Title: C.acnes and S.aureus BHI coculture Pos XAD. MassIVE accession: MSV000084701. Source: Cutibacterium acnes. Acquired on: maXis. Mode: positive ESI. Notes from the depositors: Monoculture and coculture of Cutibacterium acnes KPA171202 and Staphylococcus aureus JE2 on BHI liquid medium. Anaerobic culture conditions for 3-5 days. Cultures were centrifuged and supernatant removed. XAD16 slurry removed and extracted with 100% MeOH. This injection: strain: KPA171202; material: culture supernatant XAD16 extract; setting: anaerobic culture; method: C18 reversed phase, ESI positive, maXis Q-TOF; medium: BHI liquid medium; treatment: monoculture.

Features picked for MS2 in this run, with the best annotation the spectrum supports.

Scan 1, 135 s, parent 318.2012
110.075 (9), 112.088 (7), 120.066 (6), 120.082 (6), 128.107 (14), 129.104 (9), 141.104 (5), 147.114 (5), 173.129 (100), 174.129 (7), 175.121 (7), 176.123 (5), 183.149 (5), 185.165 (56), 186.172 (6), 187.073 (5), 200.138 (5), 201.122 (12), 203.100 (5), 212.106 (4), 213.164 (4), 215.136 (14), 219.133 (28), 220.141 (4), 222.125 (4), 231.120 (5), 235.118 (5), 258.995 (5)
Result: C14H28N3O5+; most likely C14H27N3O5 as [M+H]+. No structure assigned. Confidence 0.94.
Peak formulas, by exact mass: m/z 112.088 C5H10N3+; m/z 120.066 C4H10NO3+; m/z 120.082 C8H10N+; m/z 128.107 C7H14NO+; m/z 147.114 C6H15N2O2+; m/z 173.129 C8H17N2O2+; m/z 174.129 C12H16N+; m/z 183.149 C10H19N2O+; m/z 185.165 C10H21N2O+; m/z 187.073 C7H11N2O4+; m/z 219.133 C9H19N2O4+ (loss of C5H9NO); m/z 222.125 C11H16N3O2+ (loss of C3H12O3)

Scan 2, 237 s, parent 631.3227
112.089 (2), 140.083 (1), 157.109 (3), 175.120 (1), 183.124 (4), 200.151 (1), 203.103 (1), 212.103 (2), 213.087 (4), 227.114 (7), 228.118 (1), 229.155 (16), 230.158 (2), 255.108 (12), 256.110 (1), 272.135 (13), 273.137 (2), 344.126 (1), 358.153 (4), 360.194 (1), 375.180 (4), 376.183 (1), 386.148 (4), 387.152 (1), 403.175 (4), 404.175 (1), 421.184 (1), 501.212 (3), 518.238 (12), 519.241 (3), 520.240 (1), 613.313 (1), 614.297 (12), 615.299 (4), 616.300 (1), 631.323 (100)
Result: C26H47N8O8S+; most likely C26H46N8O8S as [M+H]+. No structure assigned. Confidence 0.99.
Structure candidates for C26H46N8O8S [M+H]+, most likely first: CCC(C)C(NC(=O)C1CCCN1C(=O)C(CCSC)NC(=O)C(CC(=O)O)NC(=O)C(N)CCCNC(=N)N)C(=O)O (in silico), p=0.11; something else, p=0.89
Peak formulas, by exact mass: m/z 140.083 C6H10N3O+; m/z 157.109 C6H13N4O+; m/z 175.120 C6H15N4O2+; m/z 183.124 C8H15N4O+; m/z 200.151 C8H18N5O+; m/z 203.103 C8H15N2O4+; m/z 212.103 C9H14N3O3+; m/z 229.155 C11H21N2O3+; m/z 501.212 C20H33N6O7S+; m/z 518.238 C20H36N7O7S+; m/z 613.313 C26H45N8O7S+ (loss of H2O); m/z 614.297 C26H44N7O8S+ (loss of NH3); m/z 631.323 precursor

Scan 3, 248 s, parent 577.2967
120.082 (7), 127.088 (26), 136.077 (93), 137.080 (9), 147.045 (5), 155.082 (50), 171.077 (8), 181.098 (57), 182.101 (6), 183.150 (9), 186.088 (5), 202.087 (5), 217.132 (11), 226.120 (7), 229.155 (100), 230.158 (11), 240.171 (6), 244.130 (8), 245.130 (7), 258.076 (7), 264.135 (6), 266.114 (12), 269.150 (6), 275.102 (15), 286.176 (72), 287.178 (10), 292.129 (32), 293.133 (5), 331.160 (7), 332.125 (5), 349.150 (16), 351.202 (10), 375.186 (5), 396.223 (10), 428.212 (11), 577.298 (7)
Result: C27H41N6O8+; most likely C27H40N6O8 as [M+H]+. No structure assigned. Likely class: Polypeptides. Confidence 0.99.
Peak formulas, by exact mass: m/z 120.082 C8H10N+; m/z 127.088 C6H11N2O+; m/z 136.077 C8H10NO+; m/z 147.045 C9H7O2+; m/z 155.082 C7H11N2O2+; m/z 171.077 C7H11N2O3+; m/z 181.098 C9H13N2O2+; m/z 183.150 C10H19N2O+; m/z 186.088 C7H12N3O3+; m/z 202.087 C12H12NO2+; m/z 226.120 C10H16N3O3+; m/z 229.155 C11H21N2O3+; m/z 240.171 C12H22N3O2+; m/z 244.130 C10H18N3O4+; m/z 245.130 C14H17N2O2+; m/z 264.135 C13H18N3O3+; m/z 266.114 C12H16N3O4+; m/z 275.102 C14H15N2O4+; m/z 332.125 C16H18N3O5+; m/z 375.186 C15H27N4O7+; m/z 428.212 C25H26N5O2+; m/z 577.298 precursor

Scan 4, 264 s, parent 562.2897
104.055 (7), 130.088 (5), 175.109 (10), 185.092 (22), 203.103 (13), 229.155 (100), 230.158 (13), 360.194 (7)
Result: C24H44N5O8S+; most likely C24H43N5O8S as [M+H]+. No structure assigned. Confidence 0.91.
Peak formulas, by exact mass: m/z 175.109 C7H15N2O3+; m/z 185.092 C8H13N2O3+; m/z 203.103 C8H15N2O4+; m/z 229.155 C11H21N2O3+; m/z 360.194 C11H30N5O6S+

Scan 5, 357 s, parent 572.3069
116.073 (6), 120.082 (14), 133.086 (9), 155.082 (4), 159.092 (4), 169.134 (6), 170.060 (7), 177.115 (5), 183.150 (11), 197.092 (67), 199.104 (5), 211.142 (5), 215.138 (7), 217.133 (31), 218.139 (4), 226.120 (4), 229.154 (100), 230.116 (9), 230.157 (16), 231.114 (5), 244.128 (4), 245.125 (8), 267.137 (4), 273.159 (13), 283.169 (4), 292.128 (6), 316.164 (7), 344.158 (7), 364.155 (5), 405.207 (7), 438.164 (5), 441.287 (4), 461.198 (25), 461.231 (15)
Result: C29H42N5O7+; most likely C29H41N5O7 as [M+H]+. No structure assigned. Confidence 0.92.
Peak formulas, by exact mass: m/z 155.082 C7H11N2O2+; m/z 159.092 C10H11N2+; m/z 169.134 C9H17N2O+; m/z 170.060 C11H8NO+; m/z 183.150 C10H19N2O+; m/z 197.092 C9H13N2O3+; m/z 199.104 C4H15N4O5+; m/z 211.142 C6H19N4O4+; m/z 226.120 C10H16N3O3+; m/z 231.114 C13H15N2O2+; m/z 244.128 C10H18N3O4+; m/z 245.125 C9H17N4O4+; m/z 283.169 C19H23O2+; m/z 344.158 C13H22N5O6+; m/z 364.155 C22H22NO4+; m/z 405.207 C26H29O4+; m/z 461.198 C26H27N3O5+•; m/z 461.231 C24H33N2O7+

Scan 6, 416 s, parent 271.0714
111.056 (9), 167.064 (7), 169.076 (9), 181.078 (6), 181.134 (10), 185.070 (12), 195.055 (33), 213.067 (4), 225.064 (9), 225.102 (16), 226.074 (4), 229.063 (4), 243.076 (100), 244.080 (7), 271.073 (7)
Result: C14H11N2O4+; most likely C14H10N2O4 as [M+H]+. No structure assigned. Confidence 0.95.
Structure candidates for C14H10N2O4 [M+H]+, most likely first: O=C(O)c1cc2c([nH]c3ccccc32)c(C(=O)CO)n1 (in silico), p=0.09; COC(=O)c1cc2c([nH]c3ccccc32)c(C(=O)O)n1, p=0.06; 1-methoxycarbonyl-9H-pyrido[3,4-b]indole-3-carboxylic acid, COC(=O)c1nc(C(=O)O)cc2c1[nH]c1ccccc12, p=0.03; something else, p=0.82
Peak formulas, by exact mass: m/z 169.076 C11H9N2+; m/z 185.070 C11H9N2O+ (loss of C3H2O3); m/z 195.055 C12H7N2O+ (loss of C2H4O3); m/z 213.067 C12H9N2O2+ (loss of C2H2O2); m/z 229.063 C12H9N2O3+ (loss of C2H2O); m/z 243.076 C13H11N2O3+ (loss of CO); m/z 271.073 precursor

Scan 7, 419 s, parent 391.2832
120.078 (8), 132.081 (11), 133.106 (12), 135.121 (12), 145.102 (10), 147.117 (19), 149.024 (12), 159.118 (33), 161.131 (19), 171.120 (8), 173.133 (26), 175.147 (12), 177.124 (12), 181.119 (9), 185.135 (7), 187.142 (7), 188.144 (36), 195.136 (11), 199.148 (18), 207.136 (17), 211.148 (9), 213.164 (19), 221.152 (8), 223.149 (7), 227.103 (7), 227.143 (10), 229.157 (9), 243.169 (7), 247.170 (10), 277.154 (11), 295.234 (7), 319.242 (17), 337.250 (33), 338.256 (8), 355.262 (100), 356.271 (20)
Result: The ion is C24H39O4+. Confidence 1.00.
Structure candidates for C24H38O4 [M+H]+, most likely first: 7alpha-hydroxy-3-oxo-5beta-cholan-24-oate, CC(CCC(=O)O)C1CCC2C3C(O)CC4CC(=O)CCC4(C)C3CCC12C, p=0.26; 3beta,6beta-Dihydroxychol-4-en-24-oic Acid, CC(CCC(=O)O)C1CCC2C3CC(O)C4=CC(O)CCC4(C)C3CCC12C, p=0.05; 12alpha-hydroxy-3-oxo-5beta-cholan-24-oate, CC(CCC(=O)O)C1CCC2C3CCC4CC(=O)CCC4(C)C3CC(O)C12C, p=0.04; 3a,7k-chenodeoxy-cholic-acid, CC(CCC(=O)O)C1CCC2C3C(=O)CC4CC(O)CCC4(C)C3CCC12C, p=0.03; something else, p=0.62
Peak formulas, by exact mass: m/z 145.102 C11H13+; m/z 147.117 C11H15+; m/z 149.024 C8H5O3+; m/z 159.118 C12H15+; m/z 173.133 C13H17+; m/z 199.148 C15H19+; m/z 211.148 C16H19+; m/z 213.164 C16H21+; m/z 247.170 C16H23O2+; m/z 319.242 C24H31+ (loss of H8O4); m/z 355.262 C24H35O2+ (loss of 2 H2O); m/z 356.271 C24H36O2+•

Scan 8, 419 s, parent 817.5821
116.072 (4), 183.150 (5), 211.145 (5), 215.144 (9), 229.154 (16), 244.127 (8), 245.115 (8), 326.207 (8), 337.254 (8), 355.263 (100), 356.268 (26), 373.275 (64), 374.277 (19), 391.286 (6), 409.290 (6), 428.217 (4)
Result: The ion is C48H81O10+. Confidence 1.00.
Structure candidates for C24H40O5 [2M+H]+, most likely first: cholic acid, CC(CCC(=O)O)C1CCC2C3C(O)CC4CC(O)CCC4(C)C3CC(O)C12C, p=0.30; something else, p=0.70
Peak formulas, by exact mass: m/z 215.144 C15H19O+; m/z 337.254 C24H33O+; m/z 355.263 C24H35O2+; m/z 373.275 C24H37O3+; m/z 391.286 C24H39O4+; m/z 409.290 C31H37+

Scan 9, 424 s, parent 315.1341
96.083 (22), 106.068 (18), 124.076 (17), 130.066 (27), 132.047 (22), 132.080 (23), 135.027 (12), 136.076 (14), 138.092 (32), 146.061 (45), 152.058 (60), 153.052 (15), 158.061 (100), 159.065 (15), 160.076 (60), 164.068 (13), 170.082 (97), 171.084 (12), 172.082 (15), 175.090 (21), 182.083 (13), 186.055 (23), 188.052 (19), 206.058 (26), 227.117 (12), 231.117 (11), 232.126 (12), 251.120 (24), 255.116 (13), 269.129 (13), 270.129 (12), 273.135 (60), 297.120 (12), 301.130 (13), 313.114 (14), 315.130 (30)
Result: C17H19N2O4+; most likely C17H18N2O4 as [M+H]+. No structure assigned. Confidence 0.84.
Peak formulas, by exact mass: m/z 124.076 C7H10NO+; m/z 130.066 C9H8N+; m/z 136.076 C8H10NO+; m/z 138.092 C8H12NO+; m/z 146.061 C9H8NO+; m/z 152.058 C7H8N2O2+•; m/z 158.061 C10H8NO+; m/z 160.076 C10H10NO+; m/z 170.082 C8H12NO3+; m/z 182.083 C9H12NO3+; m/z 186.055 C11H8NO2+; m/z 206.058 C11H10O4+•; m/z 227.117 C14H15N2O+ (loss of C3H4O3); m/z 251.120 C16H15N2O+ (loss of CH2O2 + H2O); m/z 255.116 C15H15N2O2+ (loss of C2H4O2); m/z 269.129 C16H17N2O2+ (loss of CH2O2); m/z 273.135 C16H19NO3+•

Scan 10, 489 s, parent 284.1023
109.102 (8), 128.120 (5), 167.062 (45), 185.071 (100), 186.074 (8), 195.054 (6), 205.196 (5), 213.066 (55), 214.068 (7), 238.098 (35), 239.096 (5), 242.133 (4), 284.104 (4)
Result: C15H14N3O3+; most likely C15H13N3O3 as [M+H]+. No structure assigned. Confidence 0.96.
Structure candidates for C15H13N3O3 [M+H]+, most likely first: 2-(9H-pyrido[3,4-b]indole-3-carbonylamino)propanoic acid, CC(NC(=O)c1cc2c(cn1)[nH]c1ccccc12)C(=O)O, p=0.51; CC(NC(=O)c1nccc2c1[nH]c1ccccc12)C(=O)O (in silico), p=0.08; something else, p=0.41
Peak formulas, by exact mass: m/z 167.062 C11H7N2+; m/z 185.071 C11H9N2O+ (loss of C4H5NO2); m/z 213.066 C12H9N2O2+ (loss of C3H5NO); m/z 238.098 C14H12N3O+ (loss of CH2O2); m/z 284.104 precursor

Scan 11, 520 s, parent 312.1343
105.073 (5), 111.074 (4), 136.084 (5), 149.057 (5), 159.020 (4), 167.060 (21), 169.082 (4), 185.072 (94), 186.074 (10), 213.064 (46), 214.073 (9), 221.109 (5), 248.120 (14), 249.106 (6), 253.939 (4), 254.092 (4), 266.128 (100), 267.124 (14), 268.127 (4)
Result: C17H18N3O3+; most likely C17H17N3O3 as [M+H]+. No structure assigned. Confidence 0.96.
Structure candidates for C17H17N3O3 [M+H]+, most likely first: CC(C)C(NC(=O)c1cc2c(cn1)[nH]c1ccccc12)C(=O)O, p=0.31; CC(C)C(NC(=O)c1nccc2c1[nH]c1ccccc12)C(=O)O (in silico), p=0.09; something else, p=0.60
Peak formulas, by exact mass: m/z 167.060 C11H7N2+; m/z 185.072 C11H9N2O+; m/z 221.109 C15H13N2+ (loss of C2H5NO3); m/z 248.120 C16H14N3+ (loss of CH2O2 + H2O); m/z 254.092 C14H12N3O2+ (loss of C3H6O); m/z 266.128 C16H16N3O+ (loss of CH2O2)
